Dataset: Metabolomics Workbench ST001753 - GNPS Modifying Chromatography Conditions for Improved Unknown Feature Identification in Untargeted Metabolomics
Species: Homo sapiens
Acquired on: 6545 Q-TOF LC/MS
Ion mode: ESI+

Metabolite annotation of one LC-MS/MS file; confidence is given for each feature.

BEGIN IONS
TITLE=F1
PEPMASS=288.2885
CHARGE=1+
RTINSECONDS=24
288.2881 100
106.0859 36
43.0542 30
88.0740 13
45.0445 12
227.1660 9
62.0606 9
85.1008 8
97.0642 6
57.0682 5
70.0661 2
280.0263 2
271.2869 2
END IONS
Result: Composition C17H38NO2+; not identified further. (p = 1.00)

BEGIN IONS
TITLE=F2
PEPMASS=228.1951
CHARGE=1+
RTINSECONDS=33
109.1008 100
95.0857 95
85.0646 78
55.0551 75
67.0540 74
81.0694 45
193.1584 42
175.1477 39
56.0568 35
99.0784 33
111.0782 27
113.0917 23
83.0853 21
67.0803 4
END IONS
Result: Peaks explained: 109.1008 C8H13+, 95.0857 C7H11+, 85.0646 C5H9O+, 55.0551 C4H7+. Composition C13H26NO2+; not identified further. (p = 1.00)

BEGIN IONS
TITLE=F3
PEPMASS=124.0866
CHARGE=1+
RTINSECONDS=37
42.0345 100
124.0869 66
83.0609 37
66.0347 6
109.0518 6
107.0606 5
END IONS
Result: Composition C6H10N3+; not identified further. (p = 0.98)

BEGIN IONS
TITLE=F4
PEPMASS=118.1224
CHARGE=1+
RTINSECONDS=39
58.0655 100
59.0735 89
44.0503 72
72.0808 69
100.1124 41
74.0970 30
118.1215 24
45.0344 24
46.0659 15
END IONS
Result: Tentative: N,N-Diethylethanolamine (C6H15NO, [M+H]+), C(C)N(CC)CCO, or a close isomer. (Organic nitrogen compounds / Organonitrogen compounds)

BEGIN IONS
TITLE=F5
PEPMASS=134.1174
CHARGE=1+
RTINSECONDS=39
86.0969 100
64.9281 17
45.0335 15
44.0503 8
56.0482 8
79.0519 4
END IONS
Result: Peaks explained: 86.0969 C5H12N+, 45.0335 C2H5O+, 44.0503 C2H6N+. Ion C6H16NO2+, likely [M+H]+ of C6H15NO2; structure open. (p = 0.91)

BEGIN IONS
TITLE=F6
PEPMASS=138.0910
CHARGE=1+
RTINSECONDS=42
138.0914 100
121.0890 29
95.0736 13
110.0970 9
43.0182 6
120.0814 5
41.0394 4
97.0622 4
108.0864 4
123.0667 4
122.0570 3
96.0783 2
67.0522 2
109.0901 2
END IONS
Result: Composition C8H12NO+; not identified further. (p = 0.99).
Structure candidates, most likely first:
2,4,6-Trimethylpyridine 1-oxide, Cc1cc(C)[n+]([O-])c(C)c1 as [M+H]+ 0.17
1-hydroxy-3,4,5-trimethylpyridin-1-ium, Cc1c[n+](O)cc(C)c1C as [M]+ 0.09
1-hydroxy-2,3,4-trimethylpyridin-1-ium, Cc1cc[n+](O)c(C)c1C as [M]+ 0.09
1-hydroxy-2,3,6-trimethylpyridin-1-ium, Cc1ccc(C)[n+](O)c1C as [M]+ 0.08
2,4,5-trimethyl-1-oxidopyridin-1-ium, Cc1cc(C)[n+]([O-])cc1C as [M+H]+ 0.04
none of these 0.53

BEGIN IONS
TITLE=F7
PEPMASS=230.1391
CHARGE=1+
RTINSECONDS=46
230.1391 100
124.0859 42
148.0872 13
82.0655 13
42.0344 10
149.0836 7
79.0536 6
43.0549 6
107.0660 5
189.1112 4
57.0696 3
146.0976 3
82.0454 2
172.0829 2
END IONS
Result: Composition C12H16N5+; not identified further. Likely class: Diazines. (p = 0.94)

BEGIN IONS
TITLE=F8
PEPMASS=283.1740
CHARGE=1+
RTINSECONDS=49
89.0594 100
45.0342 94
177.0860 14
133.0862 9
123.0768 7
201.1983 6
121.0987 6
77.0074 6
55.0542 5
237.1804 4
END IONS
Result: Hexaethylene glycol, OCCOCCOCCOCCOCCOCCO or a close isomer (C12H26O7, [M+H]+). Likely class: Organooxygen compounds. (p = 0.94).
Structure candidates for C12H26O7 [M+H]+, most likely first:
Hexaethylene glycol, OCCOCCOCCOCCOCCOCCO 0.47
none of these 0.53

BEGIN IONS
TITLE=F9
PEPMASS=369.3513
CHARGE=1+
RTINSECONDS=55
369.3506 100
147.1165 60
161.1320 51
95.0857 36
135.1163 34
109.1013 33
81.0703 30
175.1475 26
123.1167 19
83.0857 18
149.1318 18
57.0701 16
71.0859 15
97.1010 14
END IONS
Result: Composition C27H45+; not identified further. Likely class: Steroids and steroid derivatives. (p = 1.00)

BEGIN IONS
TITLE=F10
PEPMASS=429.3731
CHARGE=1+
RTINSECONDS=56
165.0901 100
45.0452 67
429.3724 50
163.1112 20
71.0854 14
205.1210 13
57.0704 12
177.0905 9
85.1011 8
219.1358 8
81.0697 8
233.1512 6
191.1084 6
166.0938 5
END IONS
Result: Composition C29H49O2+; not identified further. Likely class: Prenol lipids. (p = 0.99).
Structure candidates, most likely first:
Cc1c(C)c2c(c(C)c1O)C=CC(C)(CCCC(C)CCCC(C)CCCC(C)C)O2 as [M+H]+ 0.12
Tocopherylquinone, CC1=C(C)C(=O)C(CCC(C)(O)CCCC(C)CCCC(C)CCCC(C)C)=C(C)C1=O as [M+H-H2O]+ 0.09
Cc1c(C)c2c(c(C)c1O)CCC(C)(CCCC(C)CCCC(C)CCCC(C)(C)O)O2 as [M+H-H2O]+ 0.04
13-hydroxy-alpha-tocopherol, Cc1c(C)c2c(c(C)c1O)CCC(C)(CCCC(C)CCCC(C)CCCC(C)CO)O2 as [M+H-H2O]+ 0.03
none of these 0.72

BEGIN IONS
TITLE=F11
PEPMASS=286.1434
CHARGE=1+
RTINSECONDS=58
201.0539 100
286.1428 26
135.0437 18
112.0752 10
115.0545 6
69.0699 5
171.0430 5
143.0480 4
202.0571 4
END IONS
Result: Putatively Piperine (C17H19NO3, [M+H]+): c1(C=CC=CC(=O)N2CCCCC2)ccc2c(c1)OCO2. Class: Alkaloids and derivatives.

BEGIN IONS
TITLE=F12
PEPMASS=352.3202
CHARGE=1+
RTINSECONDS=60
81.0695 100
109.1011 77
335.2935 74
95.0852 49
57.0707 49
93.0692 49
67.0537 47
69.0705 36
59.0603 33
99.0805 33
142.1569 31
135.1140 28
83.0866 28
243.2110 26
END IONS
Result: Composition C22H42NO2+; not identified further. (p = 0.90)

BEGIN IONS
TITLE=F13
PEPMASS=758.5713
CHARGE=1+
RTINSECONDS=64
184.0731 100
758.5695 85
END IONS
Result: Ion C42H81NO8P+, likely [M+H]+ of C42H80NO8P; structure open. Likely class: Glycerophospholipids. (p = 0.94)

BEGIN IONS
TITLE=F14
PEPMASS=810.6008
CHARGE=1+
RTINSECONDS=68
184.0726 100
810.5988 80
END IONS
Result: Lipid PC 38:4 (C46H84NO8P, [M+H]+); chains and positions are not fixed. (p = 0.98)

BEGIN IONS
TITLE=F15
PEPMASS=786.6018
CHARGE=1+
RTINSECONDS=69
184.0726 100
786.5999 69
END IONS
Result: Composition C44H85NO8P+; not identified further. Likely class: Glycerophospholipids. (p = 1.00)

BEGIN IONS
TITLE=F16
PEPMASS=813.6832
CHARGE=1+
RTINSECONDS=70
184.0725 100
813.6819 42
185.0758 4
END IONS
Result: Lipid SM 42:2;O2 (C47H93N2O6P, [M+H]+); chains and positions are not fixed. (p = 0.95)

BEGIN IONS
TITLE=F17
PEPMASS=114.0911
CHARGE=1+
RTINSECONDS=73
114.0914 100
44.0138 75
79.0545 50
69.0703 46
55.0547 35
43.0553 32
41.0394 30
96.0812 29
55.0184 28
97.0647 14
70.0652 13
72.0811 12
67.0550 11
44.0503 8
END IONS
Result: C6H11NO, seen as [M+H]+; assigned to Caprolactam, OC1=NCCCCC1. Likely class: Lactams. (p = 0.94).
Structure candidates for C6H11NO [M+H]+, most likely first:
Caprolactam, OC1=NCCCCC1 0.94
Cyclohexanone oxime, ON=C1CCCCC1 0.03
none of these 0.03

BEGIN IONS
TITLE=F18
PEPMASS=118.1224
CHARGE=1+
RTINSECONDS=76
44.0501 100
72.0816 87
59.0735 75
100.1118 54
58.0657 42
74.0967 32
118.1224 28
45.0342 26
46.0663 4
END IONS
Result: Main product ions: 72.0816 C4H10N+, 44.0501 C2H6N+. [M+H]+ of N,N-Diethylethanolamine (C6H15NO); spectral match. CCN(CC)CCO. Class: Organonitrogen compounds.

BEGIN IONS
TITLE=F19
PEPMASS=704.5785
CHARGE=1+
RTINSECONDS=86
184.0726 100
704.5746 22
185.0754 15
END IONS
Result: Unassigned.

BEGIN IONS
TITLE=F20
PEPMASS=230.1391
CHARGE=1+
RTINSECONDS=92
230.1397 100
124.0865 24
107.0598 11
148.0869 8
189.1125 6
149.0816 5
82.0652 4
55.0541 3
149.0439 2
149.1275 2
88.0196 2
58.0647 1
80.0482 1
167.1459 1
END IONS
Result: Fragment formulas: 189.1125 C10H13N4+, 148.0869 C8H10N3+, 124.0865 C6H10N3+, 107.0598 C6H7N2+. Composition C12H16N5+; not identified further. Likely class: Diazines. (p = 1.00)

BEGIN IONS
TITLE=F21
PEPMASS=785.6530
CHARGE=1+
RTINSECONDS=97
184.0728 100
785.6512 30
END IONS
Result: Lipid SM 40:2;O2 (C45H89N2O6P, [M+H]+); chains and positions are not fixed. (p = 0.96)

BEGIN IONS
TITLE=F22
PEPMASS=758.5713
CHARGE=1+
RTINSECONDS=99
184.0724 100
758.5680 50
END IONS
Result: Level 3: PC 34:2 | C42H80NO8P | [M+H]+.

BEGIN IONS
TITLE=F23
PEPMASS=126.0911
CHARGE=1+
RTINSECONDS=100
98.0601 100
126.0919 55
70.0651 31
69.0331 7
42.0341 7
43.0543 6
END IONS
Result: Composition C7H12NO+; not identified further. Possibly formed in the source. (p = 1.00)

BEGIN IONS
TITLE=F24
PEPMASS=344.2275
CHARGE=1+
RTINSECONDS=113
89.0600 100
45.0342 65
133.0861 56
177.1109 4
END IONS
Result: heptaethylene glycol, OCCOCCOCCOCCOCCOCCOCCO or a close isomer (C14H30O8, [M+NH4]+). Likely class: Organooxygen compounds. (p = 0.96).
Structure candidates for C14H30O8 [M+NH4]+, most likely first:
heptaethylene glycol, OCCOCCOCCOCCOCCOCCOCCO 0.48
none of these 0.52

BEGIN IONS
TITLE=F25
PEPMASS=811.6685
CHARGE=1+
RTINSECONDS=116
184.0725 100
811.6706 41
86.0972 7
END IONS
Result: [M+H]+ of SM 42:3;O2, C47H91N2O6P (rule-based lipid annotation).

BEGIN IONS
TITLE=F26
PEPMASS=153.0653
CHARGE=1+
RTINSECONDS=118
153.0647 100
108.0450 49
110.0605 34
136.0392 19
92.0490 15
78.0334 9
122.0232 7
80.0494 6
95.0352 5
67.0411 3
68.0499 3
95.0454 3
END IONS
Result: Neutral formula C7H8N2O2 ([M+H]+); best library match N1-Methyl-2-pyridone-5-carboxamide, SMILES c1c(C(=N)O)ccc(=O)n1C. (Organoheterocyclic compounds > Pyridines and derivatives)

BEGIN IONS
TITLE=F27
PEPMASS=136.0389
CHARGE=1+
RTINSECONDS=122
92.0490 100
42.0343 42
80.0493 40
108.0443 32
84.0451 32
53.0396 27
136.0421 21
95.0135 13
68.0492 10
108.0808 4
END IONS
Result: Assigned ions: 108.0443 C6H6NO+, 95.0135 C5H3O2+, 92.0490 C6H6N+, 80.0493 C5H6N+. Composition C7H6NO2+; not identified further. Likely class: Pyridines and derivatives. (p = 1.00)

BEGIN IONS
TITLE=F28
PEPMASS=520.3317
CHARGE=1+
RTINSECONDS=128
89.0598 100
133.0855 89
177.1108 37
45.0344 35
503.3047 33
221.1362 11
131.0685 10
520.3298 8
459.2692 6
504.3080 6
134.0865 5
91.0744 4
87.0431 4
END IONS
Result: Losses: H3N (ammonia) to 503.3047. Formula C22H46O12, ion [M+NH4]+. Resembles undecaethylene glycol (OCCOCCOCCOCCOCCOCCOCCOCCOCCOCCOCCO) but not peak for peak; possibly an isomer. Belongs to Organic oxygen compounds > Organooxygen compounds.

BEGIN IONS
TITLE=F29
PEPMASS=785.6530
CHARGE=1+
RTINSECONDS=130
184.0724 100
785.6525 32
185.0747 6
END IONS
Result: sphingomyelin; SM 40:2;O2; C45H89N2O6P; [M+H]+.

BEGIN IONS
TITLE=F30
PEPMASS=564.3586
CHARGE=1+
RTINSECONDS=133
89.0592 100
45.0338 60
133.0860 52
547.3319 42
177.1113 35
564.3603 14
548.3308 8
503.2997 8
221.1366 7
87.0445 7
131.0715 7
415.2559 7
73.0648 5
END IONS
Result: Tentative: dodecaethylene glycol (C24H50O13, [M+NH4]+), C(COCCOCCOCCOCCOCCO)OCCOCCOCCOCCOCCOCCO, or a close isomer. Belongs to Organic oxygen compounds > Organooxygen compounds.

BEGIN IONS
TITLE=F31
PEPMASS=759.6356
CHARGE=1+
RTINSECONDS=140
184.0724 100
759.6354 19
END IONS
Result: [M+H]+ of SM 38:1;O2, C43H87N2O6P (rule-based lipid annotation).

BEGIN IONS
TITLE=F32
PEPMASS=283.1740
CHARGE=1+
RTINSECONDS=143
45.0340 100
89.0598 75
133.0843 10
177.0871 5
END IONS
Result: Fragment formulas: 89.0598 C4H9O2+, 45.0340 C2H5O+. Hexaethylene glycol, OCCOCCOCCOCCOCCOCCO or a close isomer (C12H26O7, [M+H]+). Likely class: Organooxygen compounds. (p = 0.95).
Structure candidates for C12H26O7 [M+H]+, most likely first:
Hexaethylene glycol, OCCOCCOCCOCCOCCOCCO 0.48
none of these 0.52

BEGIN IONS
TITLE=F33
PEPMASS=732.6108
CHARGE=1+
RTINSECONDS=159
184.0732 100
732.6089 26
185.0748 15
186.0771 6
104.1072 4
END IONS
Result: No annotation.
